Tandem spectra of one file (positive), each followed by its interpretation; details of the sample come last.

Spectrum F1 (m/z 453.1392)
139.039 100 C7H7O3+
123.044 47 C7H7O2+
291.087 19 C15H15O6+ (loss of C6H10O5)
165.055 18 C9H9O3+
85.029 13 C4H5O2+
147.044 9 C9H7O2+
273.075 7 C15H13O5+ (loss of C6H12O6)
127.039 6 C6H7O3+
145.049 4 C6H9O4+
151.039 4
169.049 3
69.034 3
93.039 2
Interpretation: C21H25O11+; most likely C21H24O11 as [M+H]+. No structure assigned. Likely class: Flavonoids. Confidence 0.98. Retention 190 s.
Chance of each structure for C21H24O11 [M+H]+: Catechin 7-O-glucopyranoside, OCC1OC(Oc2cc(O)c3c(c2)OC(c2ccc(O)c(O)c2)C(O)C3)C(O)C(O)C1O, p=50%; Catechin-5-O-glucoside, OCC1OC(Oc2cc(O)cc3c2CC(O)C(c2ccc(O)c(O)c2)O3)C(O)C(O)C1O, p=17%; Catechin 4'-O-glucopyranoside, OCC1OC(Oc2ccc(C3Oc4cc(O)cc(O)c4CC3O)cc2O)C(O)C(O)C1O, p=7%; Catechin 3'-glucoside, OCC1OC(Oc2cc(C3Oc4cc(O)cc(O)c4CC3O)ccc2O)C(O)C(O)C1O, p=5%; other, p=21%

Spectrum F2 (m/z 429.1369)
429.137 100 C17H26NaO11+ (precursor)
313.089 21 C12H18NaO8+ (loss of C5H8O3)
411.127 3 C17H24NaO10+ (loss of H2O)
341.932 2
52.954 1
Interpretation: C17H26NaO11+; most likely C17H26O11 as [M+Na]+. No structure assigned. This ion alone may not settle the call. Confidence 0.91. Retention 144 s.

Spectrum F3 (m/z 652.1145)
277.034 100 C13H9O7+
153.018 17 C7H5O4+
303.014 10
127.040 4
637.877 3
55.970 2
77.898 2
Interpretation: C27H26NO18+; most likely C27H22O18 as [M+NH4]+. No structure assigned. Likely class: Tannins. Confidence 0.99. Retention 161 s.
Chance of each structure for C27H22O18 [M+NH4]+: Strictinin, O=C(OC1OC2COC(=O)c3cc(O)c(O)c(O)c3-c3c(cc(O)c(O)c3O)C(=O)OC2C(O)C1O)c1cc(O)c(O)c(O)c1, p=10%; sanguiin h4, O=C(OC1OC(CO)C(O)C2OC(=O)c3cc(O)c(O)c(O)c3-c3c(cc(O)c(O)c3O)C(=O)OC12)c1cc(O)c(O)c(O)c1, p=5%; O=C(OC1C(O)OC2COC(=O)c3cc(O)c(O)c(O)c3-c3c(cc(O)c(O)c3O)C(=O)OC2C1O)c1cc(O)c(O)c(O)c1, p=4%; Hippomannin A, O=CC(OC(=O)c1cc(O)c(O)c(O)c1)C(O)C1OC(=O)c2cc(O)c(O)c(O)c2-c2c(cc(O)c(O)c2O)C(=O)OCC1O, p=4%; other, p=77%

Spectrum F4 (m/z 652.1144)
277.034 100 C13H9O7+
153.018 19 C7H5O4+
303.013 12
321.022 4
127.039 3
259.026 3
551.174 2
535.531 2
Interpretation: C27H26NO18+; most likely C27H22O18 as [M+NH4]+. No structure assigned. Likely class: Tannins. Confidence 0.99. Retention 145 s.
Chance of each structure for C27H22O18 [M+NH4]+: Strictinin, O=C(OC1OC2COC(=O)c3cc(O)c(O)c(O)c3-c3c(cc(O)c(O)c3O)C(=O)OC2C(O)C1O)c1cc(O)c(O)c(O)c1, p=10%; sanguiin h4, O=C(OC1OC(CO)C(O)C2OC(=O)c3cc(O)c(O)c(O)c3-c3c(cc(O)c(O)c3O)C(=O)OC12)c1cc(O)c(O)c(O)c1, p=5%; O=C(OC1C(O)OC2COC(=O)c3cc(O)c(O)c(O)c3-c3c(cc(O)c(O)c3O)C(=O)OC2C1O)c1cc(O)c(O)c(O)c1, p=4%; Hippomannin A, O=CC(OC(=O)c1cc(O)c(O)c(O)c1)C(O)C1OC(=O)c2cc(O)c(O)c(O)c2-c2c(cc(O)c(O)c2O)C(=O)OCC1O, p=4%; other, p=77%

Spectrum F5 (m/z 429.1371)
429.137 100 C17H26NaO11+ (precursor)
313.089 13 C12H18NaO8+ (loss of C5H8O3)
411.126 2 C17H24NaO10+ (loss of H2O)
202.247 1
350.097 1
138.110 1
119.985 1
106.938 1
Interpretation: C17H26NaO11+; most likely C17H26O11 as [M+Na]+. No structure assigned. This ion alone may not settle the call. Confidence 0.91. Retention 142 s.

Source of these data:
Organism: Operculicarya decaryi
MS platform: Orbitrap Fusion
Setting: botanical garden, adult live plants
Material: leaf
Data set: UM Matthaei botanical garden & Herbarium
Keywords: Plant peptides
Repository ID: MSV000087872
